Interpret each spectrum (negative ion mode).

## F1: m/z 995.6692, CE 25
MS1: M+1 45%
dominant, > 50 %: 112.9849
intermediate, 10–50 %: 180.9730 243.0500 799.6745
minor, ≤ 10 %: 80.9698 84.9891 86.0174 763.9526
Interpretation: No confident match or formula. RT 825 s.

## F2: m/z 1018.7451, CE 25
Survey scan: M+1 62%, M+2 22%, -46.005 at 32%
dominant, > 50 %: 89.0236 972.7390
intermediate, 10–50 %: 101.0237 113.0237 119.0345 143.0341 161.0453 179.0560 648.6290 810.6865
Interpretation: Composition C55H104NO15-; not identified further. Class: Sphingolipids. RT 826 s.
Assigned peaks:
972.7390 C54H102NO13- loss of CH2O2
810.6865 C48H92NO8-
179.0560 C6H11O6-
161.0453 C6H9O5-
119.0345 C4H7O4-

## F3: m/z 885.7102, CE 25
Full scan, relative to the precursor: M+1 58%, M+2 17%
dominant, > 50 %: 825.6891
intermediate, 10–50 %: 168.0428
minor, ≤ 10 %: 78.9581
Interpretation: [M+HCOO]- of SM 44:2;O2, C49H97N2O6P. RT 827 s.
Assigned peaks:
825.6891 C48H94N2O6P- loss of C2H4O2
168.0428 C4H11NO4P-

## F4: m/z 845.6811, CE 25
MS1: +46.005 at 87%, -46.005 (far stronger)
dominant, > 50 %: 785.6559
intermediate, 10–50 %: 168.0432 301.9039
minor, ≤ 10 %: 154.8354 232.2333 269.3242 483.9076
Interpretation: Lipid: SM 41:1;O2 (C46H93N2O6P, [M+HCOO]-). Only the total of carbons and double bonds is known. RT 829 s.
Assigned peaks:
785.6559 C45H90N2O6P- loss of C2H4O2
168.0432 C4H11NO4P-

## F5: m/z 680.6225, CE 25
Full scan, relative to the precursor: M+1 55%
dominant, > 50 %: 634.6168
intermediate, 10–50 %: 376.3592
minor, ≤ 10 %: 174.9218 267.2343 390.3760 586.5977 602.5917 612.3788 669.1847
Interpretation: Composition C42H82NO5-; not identified further. Class: Sphingolipids. RT 836 s.
Assigned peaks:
634.6168 C41H80NO3- loss of CH2O2
602.5917 C40H76NO2- loss of C2H6O3
390.3760 C26H48NO-
376.3592 C25H46NO-
267.2343 C17H31O2-

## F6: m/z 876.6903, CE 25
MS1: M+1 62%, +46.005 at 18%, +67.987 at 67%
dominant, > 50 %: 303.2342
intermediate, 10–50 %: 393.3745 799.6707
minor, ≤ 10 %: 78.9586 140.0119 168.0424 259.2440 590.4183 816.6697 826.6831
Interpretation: Unknown. RT 841 s.

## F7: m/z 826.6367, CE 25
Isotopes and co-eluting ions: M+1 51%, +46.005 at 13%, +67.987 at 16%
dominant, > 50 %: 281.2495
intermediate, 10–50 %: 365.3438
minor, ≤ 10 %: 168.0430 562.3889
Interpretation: [M-H]- of PE 18:1_24:1, C47H90NO8P (rule-based lipid annotation). RT 841 s.
Assigned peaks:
365.3438 C24H45O2-
281.2495 C18H33O2-

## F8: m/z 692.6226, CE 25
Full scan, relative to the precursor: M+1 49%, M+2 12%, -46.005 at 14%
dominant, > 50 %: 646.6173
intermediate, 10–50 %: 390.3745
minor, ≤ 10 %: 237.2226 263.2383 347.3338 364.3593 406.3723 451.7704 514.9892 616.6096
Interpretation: Composition C43H82NO5-; not identified further. Class: Sphingolipids. RT 847 s.
Assigned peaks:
646.6173 C42H80NO3- loss of CH2O2
390.3745 C26H48NO-
364.3593 C24H46NO-
263.2383 C18H31O-
237.2226 C16H29O-

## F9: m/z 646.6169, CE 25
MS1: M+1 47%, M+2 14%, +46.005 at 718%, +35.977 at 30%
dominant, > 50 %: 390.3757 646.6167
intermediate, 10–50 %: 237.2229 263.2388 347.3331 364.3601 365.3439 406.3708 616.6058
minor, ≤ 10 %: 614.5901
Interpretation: Composition C42H80NO3-; not identified further. Class: Sphingolipids. Co-elutes with F8, which gives this ion as a fragment: possibly formed in the source. RT 847 s.
Assigned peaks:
646.6167 C42H80NO3- precursor
616.6058 C41H78NO2- loss of CH2O
614.5901 C41H76NO2- loss of CH4O
406.3708 C26H48NO2-
390.3757 C26H48NO-
365.3439 C24H45O2-
364.3601 C24H46NO-
347.3331 C24H43O-
263.2388 C18H31O-
237.2229 C16H29O-

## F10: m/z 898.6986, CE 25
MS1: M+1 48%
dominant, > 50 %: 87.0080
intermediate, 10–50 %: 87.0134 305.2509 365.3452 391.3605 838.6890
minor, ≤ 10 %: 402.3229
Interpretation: Unknown. RT 849 s.

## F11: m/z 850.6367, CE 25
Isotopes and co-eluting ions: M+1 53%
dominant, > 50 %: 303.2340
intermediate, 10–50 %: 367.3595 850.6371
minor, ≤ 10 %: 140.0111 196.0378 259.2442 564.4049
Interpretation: phosphatidylethanolamine; PE 20:4_24:0; C49H90NO8P; [M-H]-. Double-bond positions are not determined. RT 850 s.
Assigned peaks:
850.6371 C49H89NO8P- precursor
564.4049 C29H59NO7P-
367.3595 C24H47O2-
303.2340 C20H31O2-
259.2442 C19H31-

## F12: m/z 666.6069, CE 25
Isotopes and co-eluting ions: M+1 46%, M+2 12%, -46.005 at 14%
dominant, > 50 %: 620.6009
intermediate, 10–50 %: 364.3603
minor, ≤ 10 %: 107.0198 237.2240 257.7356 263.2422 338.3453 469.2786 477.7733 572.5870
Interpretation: Composition C41H80NO5-; not identified further. Class: Sphingolipids. RT 851 s.
Assigned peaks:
620.6009 C40H78NO3- loss of CH2O2
364.3603 C24H46NO-
237.2240 C16H29O-

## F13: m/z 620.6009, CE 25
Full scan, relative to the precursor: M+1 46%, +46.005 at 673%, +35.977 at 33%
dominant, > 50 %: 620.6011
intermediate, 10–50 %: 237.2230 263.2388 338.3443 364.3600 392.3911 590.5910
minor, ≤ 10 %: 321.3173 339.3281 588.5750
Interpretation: [M-H]- of C40H79NO3. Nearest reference: Cer 40:1;O2; the fit is partial. (ceramide) Possibly an in-source product of F12. RT 852 s.
Assigned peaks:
620.6011 C40H78NO3- precursor
588.5750 C39H74NO2- loss of CH4O
392.3911 C26H50NO-
364.3600 C24H46NO-
339.3281 C22H43O2-
338.3443 C22H44NO-
321.3173 C22H41O-
263.2388 C18H31O-
237.2230 C16H29O-

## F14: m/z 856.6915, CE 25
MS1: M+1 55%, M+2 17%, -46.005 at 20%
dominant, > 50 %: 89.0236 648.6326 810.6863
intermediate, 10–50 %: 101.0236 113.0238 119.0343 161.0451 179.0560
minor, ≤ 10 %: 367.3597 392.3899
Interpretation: Composition C49H94NO10-; not identified further. RT 853 s.
Assigned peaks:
810.6863 C48H92NO8- loss of CH2O2
648.6326 C42H82NO3-
392.3899 C26H50NO-
367.3597 C24H47O2-
179.0560 C6H11O6-
161.0451 C6H9O5-

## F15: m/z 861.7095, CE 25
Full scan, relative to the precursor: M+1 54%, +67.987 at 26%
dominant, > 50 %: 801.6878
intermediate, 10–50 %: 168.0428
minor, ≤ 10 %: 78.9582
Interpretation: [M+HCOO]- of SM 42:0;O2, C47H97N2O6P. RT 857 s.
Assigned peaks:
801.6878 C46H94N2O6P- loss of C2H4O2
168.0428 C4H11NO4P-

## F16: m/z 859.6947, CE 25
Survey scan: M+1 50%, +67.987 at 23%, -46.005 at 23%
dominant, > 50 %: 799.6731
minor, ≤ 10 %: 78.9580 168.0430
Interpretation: Level 3: SM 42:1;O2 | C47H95N2O6P | [M+HCOO]-. RT 866 s.
Assigned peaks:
799.6731 C46H92N2O6P- loss of C2H4O2
168.0430 C4H11NO4P-

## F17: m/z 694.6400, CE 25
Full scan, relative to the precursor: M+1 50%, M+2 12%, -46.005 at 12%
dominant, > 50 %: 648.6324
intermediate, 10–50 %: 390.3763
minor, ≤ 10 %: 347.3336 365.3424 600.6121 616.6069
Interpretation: Composition C43H84NO5-; not identified further. Class: Sphingolipids. RT 868 s.
Assigned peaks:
648.6324 C42H82NO3- loss of CH2O2
616.6069 C41H78NO2- loss of C2H6O3
390.3763 C26H48NO-

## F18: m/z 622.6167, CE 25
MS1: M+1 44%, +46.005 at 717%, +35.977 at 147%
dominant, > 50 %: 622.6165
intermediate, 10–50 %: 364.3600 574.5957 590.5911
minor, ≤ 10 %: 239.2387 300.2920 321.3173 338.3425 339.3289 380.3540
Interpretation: Composition C40H80NO3-; not identified further. RT 869 s.
Assigned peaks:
622.6165 C40H80NO3- precursor
590.5911 C39H76NO2- loss of CH4O
574.5957 C39H76NO- loss of CH4O2
380.3540 C24H46NO2-
364.3600 C24H46NO-
339.3289 C22H43O2-
321.3173 C22H41O-
300.2920 C18H38NO2-
239.2387 C16H31O-

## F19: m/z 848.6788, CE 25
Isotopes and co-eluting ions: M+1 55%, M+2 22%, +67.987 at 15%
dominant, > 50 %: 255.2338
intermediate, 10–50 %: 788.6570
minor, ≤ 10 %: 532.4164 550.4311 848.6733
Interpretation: Likely formula C46H94NO7P ([M+HCOO]-, ion C47H95NO9P-). Class: Glycerophospholipids. RT 869 s.
Assigned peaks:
848.6733 C47H95NO9P- precursor
788.6570 C45H91NO7P- loss of C2H4O2
255.2338 C16H31O2-

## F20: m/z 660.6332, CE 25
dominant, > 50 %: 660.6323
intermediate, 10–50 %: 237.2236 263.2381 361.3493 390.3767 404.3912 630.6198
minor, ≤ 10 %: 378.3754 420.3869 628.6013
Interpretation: Likely formula C43H83NO3 ([M-H]-, ion C43H82NO3-). Class: Sphingolipids. RT 871 s.
Assigned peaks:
660.6323 C43H82NO3- precursor
630.6198 C42H80NO2- loss of CH2O
420.3869 C27H50NO2-
404.3912 C27H50NO-
378.3754 C25H48NO-
361.3493 C25H45O-
263.2381 C18H31O-
237.2236 C16H29O-

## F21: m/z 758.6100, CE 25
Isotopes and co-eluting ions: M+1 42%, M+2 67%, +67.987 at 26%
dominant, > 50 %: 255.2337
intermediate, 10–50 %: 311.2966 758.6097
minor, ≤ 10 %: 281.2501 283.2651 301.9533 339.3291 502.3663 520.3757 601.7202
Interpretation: Likely formula C43H86NO7P ([M-H]-, ion C43H85NO7P-). Class: Glycerophospholipids. RT 874 s.
Assigned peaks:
758.6097 C43H85NO7P- precursor
311.2966 C20H39O2-
283.2651 C18H35O2-
281.2501 C18H33O2-
255.2337 C16H31O2-

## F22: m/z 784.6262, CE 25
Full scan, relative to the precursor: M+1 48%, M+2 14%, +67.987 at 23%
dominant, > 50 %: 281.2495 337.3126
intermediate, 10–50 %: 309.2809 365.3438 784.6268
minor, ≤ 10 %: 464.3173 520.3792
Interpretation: Composition C45H87NO7P-; not identified further. Class: Glycerophospholipids. RT 877 s.
Assigned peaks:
784.6268 C45H87NO7P- precursor
520.3792 C27H55NO6P-
464.3173 C23H47NO6P-
365.3438 C24H45O2-
337.3126 C22H41O2-
309.2809 C20H37O2-
281.2495 C18H33O2-

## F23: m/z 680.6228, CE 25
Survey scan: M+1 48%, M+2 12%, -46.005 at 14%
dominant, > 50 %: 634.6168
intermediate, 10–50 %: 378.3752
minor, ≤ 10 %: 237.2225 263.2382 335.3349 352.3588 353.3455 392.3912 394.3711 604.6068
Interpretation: Composition C42H82NO5-; not identified further. Class: Sphingolipids. RT 878 s.
Assigned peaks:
634.6168 C41H80NO3- loss of CH2O2
604.6068 C40H78NO2- loss of C2H4O3
392.3912 C26H50NO-
378.3752 C25H48NO-
352.3588 C23H46NO-
263.2382 C18H31O-
237.2225 C16H29O-

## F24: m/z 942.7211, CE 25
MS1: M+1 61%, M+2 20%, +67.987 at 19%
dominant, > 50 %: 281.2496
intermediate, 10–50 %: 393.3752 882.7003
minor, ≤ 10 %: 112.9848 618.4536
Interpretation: Fragments are those of a phosphatidylcholine. Mass fits PC 18:1_26:1, C52H100NO8P, as [M+HCOO]-. Chain lengths come from the fragments; sn-positions and double-bond positions are open. RT 880 s.
Assigned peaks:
882.7003 C51H97NO8P- loss of C2H4O2
393.3752 C26H49O2-
281.2496 C18H33O2-

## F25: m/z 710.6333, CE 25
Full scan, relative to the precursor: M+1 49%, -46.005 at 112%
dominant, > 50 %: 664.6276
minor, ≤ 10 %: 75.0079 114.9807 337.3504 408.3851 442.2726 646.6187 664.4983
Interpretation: Composition C43H84NO6-; not identified further. RT 880 s.
Assigned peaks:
664.6276 C42H82NO4- loss of CH2O2
408.3851 C26H50NO2-

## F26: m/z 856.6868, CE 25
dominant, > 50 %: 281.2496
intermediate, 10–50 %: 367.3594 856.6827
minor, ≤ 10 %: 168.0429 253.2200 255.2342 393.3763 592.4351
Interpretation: Composition C49H95NO8P-; not identified further. Class: Glycerophospholipids. RT 887 s.
Assigned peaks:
856.6827 C49H95NO8P- precursor
367.3594 C24H47O2-
281.2496 C18H33O2-
255.2342 C16H31O2-

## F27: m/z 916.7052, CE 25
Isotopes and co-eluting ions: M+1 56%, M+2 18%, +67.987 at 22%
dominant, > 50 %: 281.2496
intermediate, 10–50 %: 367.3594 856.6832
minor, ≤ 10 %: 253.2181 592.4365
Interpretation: Head-group and chain ions give phosphatidylcholine: PC 18:1_24:0, C50H98NO8P, [M+HCOO]-. Double-bond positions are not determined. RT 889 s.
Assigned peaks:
856.6832 C49H95NO8P- loss of C2H4O2
592.4365 C31H63NO7P-
367.3594 C24H47O2-
281.2496 C18H33O2-
253.2181 C16H29O2-

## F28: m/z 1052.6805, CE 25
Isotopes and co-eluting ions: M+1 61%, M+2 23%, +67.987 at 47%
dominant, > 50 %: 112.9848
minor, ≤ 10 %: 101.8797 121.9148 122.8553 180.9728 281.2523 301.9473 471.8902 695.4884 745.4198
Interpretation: No confident match or formula. RT 892 s.

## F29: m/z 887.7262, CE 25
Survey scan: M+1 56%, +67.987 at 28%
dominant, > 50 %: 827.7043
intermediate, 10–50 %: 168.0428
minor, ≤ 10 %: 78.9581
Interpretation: [M+HCOO]- of SM 44:1;O2, C49H99N2O6P. RT 893 s.
Assigned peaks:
827.7043 C48H96N2O6P- loss of C2H4O2
168.0428 C4H11NO4P-

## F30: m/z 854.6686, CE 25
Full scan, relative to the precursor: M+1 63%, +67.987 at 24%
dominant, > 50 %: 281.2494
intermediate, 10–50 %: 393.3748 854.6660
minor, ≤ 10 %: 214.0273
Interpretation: phosphatidylethanolamine; PE 18:1_26:1; C49H94NO8P; [M-H]-. Chain lengths come from the fragments; sn-positions and double-bond positions are open. RT 898 s.
Assigned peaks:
854.6660 C49H93NO8P- precursor
393.3748 C26H49O2-
281.2494 C18H33O2-
214.0273 C8H9NO4P-

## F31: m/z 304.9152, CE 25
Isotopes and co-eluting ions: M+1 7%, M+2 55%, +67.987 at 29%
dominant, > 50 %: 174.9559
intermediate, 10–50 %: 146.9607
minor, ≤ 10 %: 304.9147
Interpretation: Unassigned. RT 899 s.

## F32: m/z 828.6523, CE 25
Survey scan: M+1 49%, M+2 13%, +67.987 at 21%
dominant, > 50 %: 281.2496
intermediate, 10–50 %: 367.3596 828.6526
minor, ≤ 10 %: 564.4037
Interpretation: [M-H]- of PE 18:1_24:0, C47H92NO8P (rule-based lipid annotation). Double-bond positions are not determined. RT 904 s.
Assigned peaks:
828.6526 C47H91NO8P- precursor
367.3596 C24H47O2-
281.2496 C18H33O2-

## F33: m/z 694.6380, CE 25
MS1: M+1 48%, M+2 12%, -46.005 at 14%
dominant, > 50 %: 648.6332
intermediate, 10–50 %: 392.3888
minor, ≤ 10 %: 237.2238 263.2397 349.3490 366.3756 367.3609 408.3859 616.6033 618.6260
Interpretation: Composition C43H84NO5-; not identified further. Class: Sphingolipids. RT 908 s.
Assigned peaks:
648.6332 C42H82NO3- loss of CH2O2
366.3756 C24H48NO-
349.3490 C24H45O-
263.2397 C18H31O-
237.2238 C16H29O-

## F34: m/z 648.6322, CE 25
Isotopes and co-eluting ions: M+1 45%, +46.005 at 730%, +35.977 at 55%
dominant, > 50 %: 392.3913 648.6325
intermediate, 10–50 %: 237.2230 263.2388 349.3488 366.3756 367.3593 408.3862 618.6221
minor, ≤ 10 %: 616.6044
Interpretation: Level 3: C42H83NO3 | [M-H]- | Cer 42:1;O2 or isomer. Belongs to ceramide. May be an in-source fragment of F33. RT 909 s.
Assigned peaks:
648.6325 C42H82NO3- precursor
408.3862 C26H50NO2-
392.3913 C26H50NO-
367.3593 C24H47O2-
366.3756 C24H48NO-
349.3488 C24H45O-
263.2388 C18H31O-
237.2230 C16H29O-

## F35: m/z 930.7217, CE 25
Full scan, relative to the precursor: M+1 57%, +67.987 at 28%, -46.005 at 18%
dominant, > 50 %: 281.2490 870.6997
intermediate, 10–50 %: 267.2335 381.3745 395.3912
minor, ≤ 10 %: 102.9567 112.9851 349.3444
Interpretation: Level 3: PC 18:1_25:0 | C51H100NO8P | [M+HCOO]-. RT 918 s.
Assigned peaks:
870.6997 C50H97NO8P- loss of C2H4O2
395.3912 C26H51O2-
381.3745 C25H49O2-
281.2490 C18H33O2-
267.2335 C17H31O2-

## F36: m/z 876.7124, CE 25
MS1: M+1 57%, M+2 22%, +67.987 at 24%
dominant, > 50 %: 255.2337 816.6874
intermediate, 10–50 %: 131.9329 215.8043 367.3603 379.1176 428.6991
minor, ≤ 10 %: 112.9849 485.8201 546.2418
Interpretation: Likely formula C48H98NO7P ([M+HCOO]-, ion C49H99NO9P-). Class: Glycerophospholipids. RT 921 s.
Assigned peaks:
816.6874 C47H95NO7P- loss of C2H4O2
367.3603 C24H47O2-
255.2337 C16H31O2-

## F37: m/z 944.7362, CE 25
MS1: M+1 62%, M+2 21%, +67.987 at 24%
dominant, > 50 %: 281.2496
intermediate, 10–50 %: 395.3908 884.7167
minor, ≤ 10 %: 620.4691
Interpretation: Fragments are those of a phosphatidylcholine. Mass fits PC 18:1_26:0, C52H102NO8P, as [M+HCOO]-. Chain lengths come from the fragments; sn-positions and double-bond positions are open. RT 939 s.
Assigned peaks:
884.7167 C51H99NO8P- loss of C2H4O2
620.4691 C33H67NO7P-
395.3908 C26H51O2-
281.2496 C18H33O2-

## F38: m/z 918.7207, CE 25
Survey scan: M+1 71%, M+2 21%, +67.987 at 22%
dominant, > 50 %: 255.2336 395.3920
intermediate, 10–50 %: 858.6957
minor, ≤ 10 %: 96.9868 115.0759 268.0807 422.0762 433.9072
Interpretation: Fragments are those of a phosphatidylcholine. Mass fits PC 16:0_26:0, C50H100NO8P, as [M+HCOO]-. RT 941 s.
Assigned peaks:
255.2336 C16H31O2-
115.0759 C6H11O2-

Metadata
Organism or sample type: Homo sapiens
Mass spectrometer: ABI Sciex 6600 TripleTOF
Material: Cultured cells
Strain: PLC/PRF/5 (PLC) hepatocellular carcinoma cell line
Genotype: wild type
Sample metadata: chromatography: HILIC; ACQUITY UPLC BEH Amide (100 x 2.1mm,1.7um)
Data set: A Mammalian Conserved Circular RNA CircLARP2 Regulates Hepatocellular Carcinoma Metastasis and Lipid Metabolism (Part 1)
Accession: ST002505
